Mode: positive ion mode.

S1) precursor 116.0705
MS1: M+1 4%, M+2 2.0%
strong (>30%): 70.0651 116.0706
The ion is C5H10NO2+. Class: Carboxylic acids and derivatives. Possibly formed in the source. Observed at 182 s. Energy setting: 30.
Assigned peaks: 70.0651 = C4H8N+ loss of CH2O2; 116.0706 = precursor

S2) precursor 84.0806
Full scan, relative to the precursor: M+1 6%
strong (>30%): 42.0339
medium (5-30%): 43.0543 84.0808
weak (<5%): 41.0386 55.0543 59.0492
The ion is C5H10N+. Class: Organonitrogen compounds. Observed at 192 s. Energy setting: 30.
Assigned peaks: 42.0339 = C2H4N+ loss of C3H6; 43.0543 = C3H7+ loss of C2H3N; 55.0543 = C4H7+ loss of CH3N; 84.0808 = precursor

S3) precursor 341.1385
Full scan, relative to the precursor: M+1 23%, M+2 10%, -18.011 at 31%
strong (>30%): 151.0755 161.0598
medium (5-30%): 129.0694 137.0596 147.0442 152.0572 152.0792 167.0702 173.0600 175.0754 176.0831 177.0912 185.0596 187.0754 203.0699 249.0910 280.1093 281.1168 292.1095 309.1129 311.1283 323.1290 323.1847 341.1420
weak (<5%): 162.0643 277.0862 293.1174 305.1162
The ion is C20H21O5+. Observed at 186 s. Energy setting: 30.
Assigned peaks: 129.0694 = C10H9+; 137.0596 = C8H9O2+; 147.0442 = C9H7O2+ loss of C11H14O3; 151.0755 = C9H11O2+ loss of C11H10O3; 161.0598 = C10H9O2+ loss of C10H12O3; 167.0702 = C9H11O3+ loss of C11H10O2; 173.0600 = C11H9O2+ loss of C9H12O3; 175.0754 = C11H11O2+ loss of C9H10O3; 177.0912 = C11H13O2+ loss of C9H8O3; 185.0596 = C12H9O2+ loss of C8H12O3; 187.0754 = C12H11O2+ loss of C8H10O3; 203.0699 = C12H11O3+ loss of C8H10O2; 249.0910 = C17H13O2+ loss of C3H8O3; 277.0862 = C18H13O3+ loss of C2H8O2; 281.1168 = C18H17O3+ loss of C2H4O2; 293.1174 = C19H17O3+ loss of CH4O2; 305.1162 = C20H17O3+ loss of 2 H2O; 309.1129 = C19H17O4+ loss of CH4O; 311.1283 = C19H19O4+ loss of CH2O; 323.1290 = C20H19O4+ loss of H2O; 341.1420 = precursor

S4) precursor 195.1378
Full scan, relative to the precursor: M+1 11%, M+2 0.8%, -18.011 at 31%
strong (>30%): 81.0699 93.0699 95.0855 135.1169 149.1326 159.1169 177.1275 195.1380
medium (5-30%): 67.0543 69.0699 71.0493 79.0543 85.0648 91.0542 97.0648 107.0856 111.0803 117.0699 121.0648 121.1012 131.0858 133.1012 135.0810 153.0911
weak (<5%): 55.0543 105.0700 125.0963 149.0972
The ion is C12H19O2+. Observed at 189 s. Energy setting: 30.
Assigned peaks: 67.0543 = C5H7+ loss of C7H12O2; 69.0699 = C5H9+ loss of C7H10O2; 71.0493 = C4H7O+ loss of C8H12O; 79.0543 = C6H7+ loss of C6H12O2; 81.0699 = C6H9+ loss of C6H10O2; 85.0648 = C5H9O+ loss of C7H10O; 91.0542 = C7H7+ loss of C5H12O2; 93.0699 = C7H9+ loss of C5H10O2; 95.0855 = C7H11+ loss of C5H8O2; 97.0648 = C6H9O+ loss of C6H10O; 107.0856 = C8H11+ loss of C4H8O2; 111.0803 = C7H11O+ loss of C5H8O; 117.0699 = C9H9+ loss of C3H10O2; 121.0648 = C8H9O+ loss of C4H10O; 121.1012 = C9H13+ loss of C3H6O2; 125.0963 = C8H13O+ loss of C4H6O; 131.0858 = C10H11+ loss of C2H8O2; 133.1012 = C10H13+ loss of C2H6O2; 135.0810 = C9H11O+ loss of C3H8O; 135.1169 = C10H15+ loss of C2H4O2; 149.1326 = C11H17+ loss of CH2O2; 153.0911 = C9H13O2+ loss of C3H6; 159.1169 = C12H15+ loss of 2 H2O; 177.1275 = C12H17O+ loss of H2O; 195.1380 = precursor

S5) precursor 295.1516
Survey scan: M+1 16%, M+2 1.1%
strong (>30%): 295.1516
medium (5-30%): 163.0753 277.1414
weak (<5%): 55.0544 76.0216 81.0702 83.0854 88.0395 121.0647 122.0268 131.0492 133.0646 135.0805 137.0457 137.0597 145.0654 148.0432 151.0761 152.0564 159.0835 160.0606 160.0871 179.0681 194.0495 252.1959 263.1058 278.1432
The ion is C14H24NaO5+. This ion alone may not settle the call. Observed at 189 s. Energy setting: 30.
Assigned peaks: 55.0544 = C4H7+; 81.0702 = C6H9+; 83.0854 = C6H11+; 121.0647 = C8H9O+ loss of C6H15NaO4; 131.0492 = C9H7O+ loss of C5H17NaO4; 133.0646 = C9H9O+ loss of C5H15NaO4; 135.0805 = C9H11O+ loss of C5H13NaO4; 137.0597 = C8H9O2+ loss of C6H15NaO3; 145.0654 = C10H9O+ loss of C4H15NaO4; 151.0761 = C9H11O2+ loss of C5H13NaO3; 179.0681 = C8H12NaO3+ loss of C6H12O2; 277.1414 = C14H22NaO4+ loss of H2O; 295.1516 = precursor

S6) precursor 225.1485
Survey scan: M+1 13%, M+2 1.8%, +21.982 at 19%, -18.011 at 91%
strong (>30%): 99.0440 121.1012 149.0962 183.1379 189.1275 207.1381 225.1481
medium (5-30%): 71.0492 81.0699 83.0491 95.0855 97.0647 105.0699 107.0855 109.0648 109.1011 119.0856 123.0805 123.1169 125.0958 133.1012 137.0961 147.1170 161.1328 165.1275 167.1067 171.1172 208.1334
The ion is C13H21O3+. Observed at 186 s. Energy setting: 30.
Assigned peaks: 71.0492 = C4H7O+ loss of C9H14O2; 81.0699 = C6H9+ loss of C7H12O3; 83.0491 = C5H7O+ loss of C8H14O2; 95.0855 = C7H11+ loss of C6H10O3; 97.0647 = C6H9O+ loss of C7H12O2; 99.0440 = C5H7O2+ loss of C8H14O; 105.0699 = C8H9+ loss of C5H12O3; 107.0855 = C8H11+ loss of C5H10O3; 109.0648 = C7H9O+ loss of C6H12O2; 109.1011 = C8H13+ loss of C5H8O3; 119.0856 = C9H11+ loss of C4H10O3; 121.1012 = C9H13+ loss of C4H8O3; 123.0805 = C8H11O+ loss of C5H10O2; 123.1169 = C9H15+ loss of C4H6O3; 125.0958 = C8H13O+ loss of C5H8O2; 133.1012 = C10H13+ loss of C3H8O3; 137.0961 = C9H13O+ loss of C4H8O2; 147.1170 = C11H15+ loss of C2H6O3; 149.0962 = C10H13O+ loss of C3H8O2; 161.1328 = C12H17+ loss of CH2O2 + H2O; 165.1275 = C11H17O+ loss of C2H4O2; 167.1067 = C10H15O2+ loss of C3H6O; 171.1172 = C13H15+ loss of 3 H2O; 183.1379 = C11H19O2+ loss of C2H2O; 189.1275 = C13H17O+ loss of 2 H2O; 207.1381 = C13H19O2+ loss of H2O; 225.1481 = precursor

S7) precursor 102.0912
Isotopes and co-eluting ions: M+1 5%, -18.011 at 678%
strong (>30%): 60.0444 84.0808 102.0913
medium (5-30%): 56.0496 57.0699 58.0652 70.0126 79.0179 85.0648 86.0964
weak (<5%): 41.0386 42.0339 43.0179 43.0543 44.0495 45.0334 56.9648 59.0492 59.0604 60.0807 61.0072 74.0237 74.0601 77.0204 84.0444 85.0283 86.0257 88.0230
The ion is C5H12NO+. Possibly formed in the source. Observed at 179 s. Energy setting: 30.
Assigned peaks: 42.0339 = C2H4N+ loss of C3H8O; 56.0496 = C3H6N+ loss of C2H6O; 57.0699 = C4H9+ loss of CH3NO; 58.0652 = C3H8N+ loss of C2H4O; 59.0492 = C3H7O+ loss of C2H5N; 60.0444 = C2H6NO+ loss of C3H6; 84.0808 = C5H10N+ loss of H2O; 85.0648 = C5H9O+ loss of NH3; 102.0913 = precursor

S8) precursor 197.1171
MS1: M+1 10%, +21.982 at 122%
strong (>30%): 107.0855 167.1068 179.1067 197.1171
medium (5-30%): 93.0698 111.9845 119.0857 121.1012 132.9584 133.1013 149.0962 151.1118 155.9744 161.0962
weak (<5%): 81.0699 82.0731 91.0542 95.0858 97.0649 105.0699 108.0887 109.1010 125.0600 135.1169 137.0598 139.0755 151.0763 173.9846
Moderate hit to Loliolide, C1C(O)CC2(C)OC(=O)C=C2C1(C)C; C11H16O3 as [M+H]+. The formula is firmer than the structure. (Organoheterocyclic compounds / Benzofurans). Observed at 179 s. Energy setting: 30.
Assigned peaks: 81.0699 = C6H9+ loss of C5H8O3; 91.0542 = C7H7+ loss of C4H10O3; 93.0698 = C7H9+ loss of C4H8O3; 95.0858 = C7H11+ loss of C4H6O3; 105.0699 = C8H9+ loss of C3H8O3; 107.0855 = C8H11+ loss of C3H6O3; 109.1010 = C8H13+ loss of C3H4O3; 119.0857 = C9H11+ loss of C2H6O3; 133.1013 = C10H13+ loss of CH2O2 + H2O; 135.1169 = C10H15+ loss of CH2O3; 137.0598 = C8H9O2+ loss of C3H8O; 151.0763 = C9H11O2+ loss of C2H6O; 151.1118 = C10H15O+ loss of CH2O2; 161.0962 = C11H13O+ loss of 2 H2O; 179.1067 = C11H15O2+ loss of H2O; 197.1171 = precursor

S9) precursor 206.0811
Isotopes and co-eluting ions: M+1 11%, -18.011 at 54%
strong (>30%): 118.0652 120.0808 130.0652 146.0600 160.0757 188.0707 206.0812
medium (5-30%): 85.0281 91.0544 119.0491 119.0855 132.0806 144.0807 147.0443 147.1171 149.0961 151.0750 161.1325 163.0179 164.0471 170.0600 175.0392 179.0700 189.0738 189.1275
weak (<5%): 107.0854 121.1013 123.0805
C11H11NO3, [M+H]+: Indolelactic acid or an isomer (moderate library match). O=C(O)C(O)Cc1c[nH]c2ccccc12. Compound class: Indoles and derivatives. Observed at 181 s. Energy setting: 30.
Assigned peaks: 118.0652 = C8H8N+ loss of C3H4O3; 130.0652 = C9H8N+ loss of C2H4O3; 132.0806 = C9H10N+ loss of C2H2O3; 144.0807 = C10H10N+ loss of CH2O3; 146.0600 = C9H8NO+ loss of C2H4O2; 160.0757 = C10H10NO+ loss of CH2O2; 170.0600 = C11H8NO+ loss of 2 H2O; 188.0707 = C11H10NO2+ loss of H2O; 206.0812 = precursor

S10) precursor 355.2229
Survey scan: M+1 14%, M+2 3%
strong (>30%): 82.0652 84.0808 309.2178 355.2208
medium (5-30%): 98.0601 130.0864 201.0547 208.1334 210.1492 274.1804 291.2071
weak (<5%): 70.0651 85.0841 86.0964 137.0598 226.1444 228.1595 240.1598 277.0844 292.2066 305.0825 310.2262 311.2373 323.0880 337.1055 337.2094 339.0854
C18H31N2O5+ fits the precursor and fragments; [M+H]+ of C18H30N2O5. Structure not assigned. Observed at 186 s. Energy setting: 30.
Assigned peaks: 82.0652 = C5H8N+; 84.0808 = C5H10N+; 98.0601 = C5H8NO+; 130.0864 = C6H12NO2+; 137.0598 = C8H9O2+; 208.1334 = C12H18NO2+ loss of C6H13NO3; 210.1492 = C12H20NO2+ loss of C6H11NO3; 228.1595 = C12H22NO3+ loss of C6H9NO2; 240.1598 = C13H22NO3+ loss of C5H9NO2; 274.1804 = C17H24NO2+ loss of CH7NO3; 291.2071 = C17H27N2O2+ loss of CH2O2 + H2O; 309.2178 = C17H29N2O3+ loss of CH2O2; 355.2208 = precursor

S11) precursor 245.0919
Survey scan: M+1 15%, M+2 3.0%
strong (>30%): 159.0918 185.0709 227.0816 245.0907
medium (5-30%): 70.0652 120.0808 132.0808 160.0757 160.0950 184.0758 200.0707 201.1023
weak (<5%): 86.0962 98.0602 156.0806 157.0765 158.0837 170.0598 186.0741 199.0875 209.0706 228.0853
The ion is C13H13N2O3+. Observed at 181 s. Energy setting: 30.
Assigned peaks: 70.0652 = C4H8N+ loss of C9H5NO3; 120.0808 = C8H10N+ loss of C5H3NO3; 132.0808 = C9H10N+ loss of C4H3NO3; 159.0918 = C10H11N2+ loss of C3H2O3; 160.0757 = C10H10NO+ loss of C3H3NO2; 184.0758 = C12H10NO+ loss of CH3NO2; 185.0709 = C11H9N2O+ loss of C2H4O2; 200.0707 = C12H10NO2+ loss of CH3NO; 201.1023 = C12H13N2O+ loss of CO2; 227.0816 = C13H11N2O2+ loss of H2O; 245.0907 = precursor

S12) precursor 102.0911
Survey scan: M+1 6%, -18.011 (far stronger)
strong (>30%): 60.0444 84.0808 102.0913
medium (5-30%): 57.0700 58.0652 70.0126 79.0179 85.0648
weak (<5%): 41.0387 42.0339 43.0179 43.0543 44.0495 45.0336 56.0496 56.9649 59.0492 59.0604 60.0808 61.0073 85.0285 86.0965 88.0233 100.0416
The ion is C5H12NO+. Observed at 192 s. Energy setting: 30.
Assigned peaks: 42.0339 = C2H4N+ loss of C3H8O; 44.0495 = C2H6N+ loss of C3H6O; 56.0496 = C3H6N+ loss of C2H6O; 57.0700 = C4H9+ loss of CH3NO; 58.0652 = C3H8N+ loss of C2H4O; 60.0444 = C2H6NO+ loss of C3H6; 84.0808 = C5H10N+ loss of H2O; 85.0648 = C5H9O+ loss of NH3; 102.0913 = precursor

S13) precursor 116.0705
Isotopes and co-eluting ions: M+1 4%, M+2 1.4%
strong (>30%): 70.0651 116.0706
C5H9NO2, seen as [M+H]+; assigned to Proline, O=C(O)C1CCCN1. Class: Carboxylic acids and derivatives. Observed at 189 s. Energy setting: 30.
Candidates for C5H9NO2 [M+H]+, with the chance of each: 92% Proline, O=C(O)C1CCCN1; 8% not listed
Assigned peaks: 70.0651 = C4H8N+ pyrrolinium (proline/pyrrolidine immonium); 116.0706 = precursor

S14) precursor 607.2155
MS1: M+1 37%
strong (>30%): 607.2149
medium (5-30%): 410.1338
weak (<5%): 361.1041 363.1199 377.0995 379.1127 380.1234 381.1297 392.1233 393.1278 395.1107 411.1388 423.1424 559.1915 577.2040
C31H36NaO11+; most likely C31H36O11 as [M+Na]+. No structure assigned. Class: 2-arylbenzofuran flavonoids. Observed at 190 s. Energy setting: 30.
Candidates for C31H36O11 [M+Na]+, with the chance of each: 47% buddlenol B, COc1cc(C(O)C(CO)Oc2c(OC)cc(C3Oc4c(OC)cc(C=CCO)cc4C3CO)cc2OC)ccc1O; 53% not listed
Assigned peaks: 361.1041 = C20H18NaO5+; 377.0995 = C20H18NaO6+; 380.1234 = C20H21NaO6+•; 392.1233 = C21H21NaO6+•; 395.1107 = C20H20NaO7+; 410.1338 = C21H23NaO7+•; 577.2040 = C30H34NaO10+ loss of CH2O; 607.2149 = precursor

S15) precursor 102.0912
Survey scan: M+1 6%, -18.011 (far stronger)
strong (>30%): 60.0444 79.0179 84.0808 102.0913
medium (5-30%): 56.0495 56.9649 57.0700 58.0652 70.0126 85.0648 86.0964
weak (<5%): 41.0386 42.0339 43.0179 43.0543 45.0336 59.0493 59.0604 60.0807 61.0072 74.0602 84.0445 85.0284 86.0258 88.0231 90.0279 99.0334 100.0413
The ion is C5H12NO+. Observed at 185 s. Energy setting: 30.
Assigned peaks: 41.0386 = C3H5+ loss of C2H7NO; 42.0339 = C2H4N+ loss of C3H8O; 43.0179 = C2H3O+ loss of C3H9N; 43.0543 = C3H7+ loss of C2H5NO; 56.0495 = C3H6N+ loss of C2H6O; 57.0700 = C4H9+ loss of CH3NO; 58.0652 = C3H8N+ loss of C2H4O; 59.0493 = C3H7O+ loss of C2H5N; 60.0444 = C2H6NO+ loss of C3H6; 84.0808 = C5H10N+ loss of H2O; 85.0648 = C5H9O+ loss of NH3; 102.0913 = precursor

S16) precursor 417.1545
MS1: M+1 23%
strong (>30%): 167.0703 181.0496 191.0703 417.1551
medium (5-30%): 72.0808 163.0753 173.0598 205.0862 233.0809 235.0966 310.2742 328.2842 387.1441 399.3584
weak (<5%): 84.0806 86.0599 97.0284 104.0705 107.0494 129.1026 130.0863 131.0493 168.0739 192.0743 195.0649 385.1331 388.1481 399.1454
The ion is C22H25O8+. Class: Furanoid lignans. Observed at 193 s. Energy setting: 30.
Assigned peaks: 163.0753 = C10H11O2+; 167.0703 = C9H11O3+; 173.0598 = C11H9O2+; 181.0496 = C9H9O4+; 191.0703 = C11H11O3+; 205.0862 = C12H13O3+; 233.0809 = C13H13O4+ loss of C9H12O4; 235.0966 = C13H15O4+ loss of C9H10O4; 387.1441 = C21H23O7+ loss of CH2O; 417.1551 = precursor

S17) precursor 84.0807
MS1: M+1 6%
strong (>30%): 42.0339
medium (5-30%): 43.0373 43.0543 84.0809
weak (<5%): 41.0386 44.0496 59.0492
The ion is C5H10N+. Class: Organonitrogen compounds. Observed at 186 s. Energy setting: 30.
Assigned peaks: 41.0386 = C3H5+ loss of C2H5N; 42.0339 = C2H4N+ loss of C3H6; 43.0543 = C3H7+ loss of C2H3N; 84.0809 = precursor

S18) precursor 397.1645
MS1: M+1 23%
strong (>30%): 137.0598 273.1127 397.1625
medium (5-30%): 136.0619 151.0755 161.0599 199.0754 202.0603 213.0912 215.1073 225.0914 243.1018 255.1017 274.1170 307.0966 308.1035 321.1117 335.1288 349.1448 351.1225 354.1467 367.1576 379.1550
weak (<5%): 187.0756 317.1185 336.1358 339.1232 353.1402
The ion is C23H25O6+. Observed at 184 s. Energy setting: 30.
Assigned peaks: 137.0598 = C8H9O2+; 151.0755 = C9H11O2+; 161.0599 = C10H9O2+; 187.0756 = C12H11O2+; 199.0754 = C13H11O2+ loss of C10H14O4; 213.0912 = C14H13O2+ loss of C9H12O4; 215.1073 = C14H15O2+ loss of C9H10O4; 225.0914 = C15H13O2+ loss of C8H12O4; 243.1018 = C15H15O3+ loss of C8H10O3; 255.1017 = C16H15O3+ loss of C7H10O3; 273.1127 = C16H17O4+ loss of C7H8O2; 307.0966 = C19H15O4+ loss of C4H10O2; 317.1185 = C21H17O3+ loss of C2H8O3; 321.1117 = C20H17O4+ loss of C3H8O2; 335.1288 = C21H19O4+ loss of C2H6O2; 339.1232 = C20H19O5+ loss of C3H6O; 349.1448 = C22H21O4+ loss of CH4O2; 351.1225 = C21H19O5+ loss of C2H6O; 354.1467 = C21H22O5+•; 379.1550 = C23H23O5+ loss of H2O; 397.1625 = precursor

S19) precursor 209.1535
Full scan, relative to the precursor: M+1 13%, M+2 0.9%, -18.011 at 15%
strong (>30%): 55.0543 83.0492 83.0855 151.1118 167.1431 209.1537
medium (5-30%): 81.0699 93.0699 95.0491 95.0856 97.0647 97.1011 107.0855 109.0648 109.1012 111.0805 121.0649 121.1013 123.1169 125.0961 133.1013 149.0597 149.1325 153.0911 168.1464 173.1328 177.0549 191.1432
The ion is C13H21O2+. Observed at 179 s. Energy setting: 30.
Assigned peaks: 55.0543 = C4H7+ loss of C9H14O2; 81.0699 = C6H9+ loss of C7H12O2; 83.0492 = C5H7O+ loss of C8H14O; 83.0855 = C6H11+ loss of C7H10O2; 93.0699 = C7H9+ loss of C6H12O2; 95.0491 = C6H7O+ loss of C7H14O; 95.0856 = C7H11+ loss of C6H10O2; 97.0647 = C6H9O+ loss of C7H12O; 97.1011 = C7H13+ loss of C6H8O2; 107.0855 = C8H11+ loss of C5H10O2; 109.0648 = C7H9O+ loss of C6H12O; 109.1012 = C8H13+ loss of C5H8O2; 111.0805 = C7H11O+ loss of C6H10O; 121.0649 = C8H9O+ loss of C5H12O; 121.1013 = C9H13+ loss of C4H8O2; 123.1169 = C9H15+ loss of C4H6O2; 125.0961 = C8H13O+ loss of C5H8O; 133.1013 = C10H13+ loss of C3H8O2; 149.1325 = C11H17+ loss of C2H4O2; 151.1118 = C10H15O+ loss of C3H6O; 153.0911 = C9H13O2+ loss of C4H8; 167.1431 = C11H19O+ loss of C2H2O; 173.1328 = C13H17+ loss of 2 H2O; 191.1432 = C13H19O+ loss of H2O; 209.1537 = precursor

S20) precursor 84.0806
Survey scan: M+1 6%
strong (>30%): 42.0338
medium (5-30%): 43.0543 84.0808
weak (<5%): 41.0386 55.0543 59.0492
The ion is C5H10N+. Class: Organonitrogen compounds. Observed at 184 s. Energy setting: 30.
Assigned peaks: 42.0338 = C2H4N+ loss of C3H6; 43.0543 = C3H7+ loss of C2H3N; 55.0543 = C4H7+ loss of CH3N; 84.0808 = precursor

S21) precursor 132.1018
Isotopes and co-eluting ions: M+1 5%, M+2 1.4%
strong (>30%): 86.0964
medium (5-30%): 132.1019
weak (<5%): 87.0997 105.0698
C6H14NO2+; most likely C6H13NO2 as [M+H]+. No structure assigned. Class: Carboxylic acids and derivatives. Observed at 188 s. Energy setting: 30.
Candidates for C6H13NO2 [M+H]+, with the chance of each: 7% 2-(propylamino)propanoic acid, CCCNC(C)C(=O)O; 7% Leucine, CC(C)CC(N)C(=O)O; 86% not listed
Assigned peaks: 86.0964 = C5H12N+ loss of CH2O2; 132.1019 = precursor

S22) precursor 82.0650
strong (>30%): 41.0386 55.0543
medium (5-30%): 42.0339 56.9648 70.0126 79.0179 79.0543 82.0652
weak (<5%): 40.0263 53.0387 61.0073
The ion is C5H8N+. Observed at 192 s. Energy setting: 30.
Assigned peaks: 41.0386 = C3H5+ loss of C2H3N; 42.0339 = C2H4N+ loss of C3H4; 55.0543 = C4H7+ loss of HCN; 82.0652 = precursor

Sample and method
Sample origin: Medicago sativa (alfalfa silage)
Mass spectrometer: Thermo Orbitrap Exploris 120
Treatment: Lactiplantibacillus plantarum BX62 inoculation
Material: alfalfa silage
Method: positive mode
This injection: factor: BX62 inoculation; chromatography: Reversed phase; Phenomenex Kinetex HILIC (50 x 2.1 mm, 2.6 μm); sample source: BX62 Silage
Title: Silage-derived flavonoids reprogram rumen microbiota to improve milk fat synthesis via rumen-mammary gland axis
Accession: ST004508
